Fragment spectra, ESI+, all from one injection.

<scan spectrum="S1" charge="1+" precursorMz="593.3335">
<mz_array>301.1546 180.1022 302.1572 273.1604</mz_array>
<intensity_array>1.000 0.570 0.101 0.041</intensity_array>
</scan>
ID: Fragment formulas: 301.1546 C17H21N2O3+, 273.1604 C16H21N2O2+, 180.1022 C10H14NO2+. Composition C33H45N4O6+; not identified further. Class: Tetrapyrroles and derivatives. Estimated probability 1.00. Eluted at 6.6 min.

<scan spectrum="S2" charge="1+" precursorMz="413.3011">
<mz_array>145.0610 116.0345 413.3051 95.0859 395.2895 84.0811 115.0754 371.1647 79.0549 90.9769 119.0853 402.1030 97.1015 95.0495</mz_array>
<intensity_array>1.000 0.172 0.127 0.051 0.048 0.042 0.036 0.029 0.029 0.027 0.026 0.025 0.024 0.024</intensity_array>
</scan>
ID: Composition C22H41N2O5+; not identified further. This ion alone may not settle the call. Estimated probability 0.98. Eluted at 6.3 min.

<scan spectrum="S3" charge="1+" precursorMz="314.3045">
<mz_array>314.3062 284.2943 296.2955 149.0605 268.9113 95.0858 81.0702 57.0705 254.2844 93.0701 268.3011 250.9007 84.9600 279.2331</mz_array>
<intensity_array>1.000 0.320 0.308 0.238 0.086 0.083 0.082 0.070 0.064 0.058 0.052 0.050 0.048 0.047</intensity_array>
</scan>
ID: Main product ions: 296.2955 C19H38NO+, 284.2943 C18H38NO+, 254.2844 C17H36N+, 95.0858 C7H11+, 81.0702 C6H9+, 57.0705 C4H9+. Tentative composition C19H40NO2+. Estimated probability 0.59. Eluted at 6.5 min.

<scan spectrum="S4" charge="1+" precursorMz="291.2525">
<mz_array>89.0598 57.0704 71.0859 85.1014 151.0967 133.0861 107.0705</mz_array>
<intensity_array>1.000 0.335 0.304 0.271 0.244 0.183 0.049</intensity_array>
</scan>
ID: Composition C16H35O4+; not identified further. Class: Organooxygen compounds. Estimated probability 1.00. Eluted at 6.3 min.

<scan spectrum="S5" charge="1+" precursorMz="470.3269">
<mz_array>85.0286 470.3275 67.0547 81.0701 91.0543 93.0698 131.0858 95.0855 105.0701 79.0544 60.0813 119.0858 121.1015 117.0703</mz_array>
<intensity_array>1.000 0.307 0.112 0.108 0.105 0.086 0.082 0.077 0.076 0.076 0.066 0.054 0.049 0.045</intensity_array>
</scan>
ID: Composition C29H44NO4+; not identified further. Class: Fatty Acyls. Estimated probability 0.99. Eluted at 6.4 min.
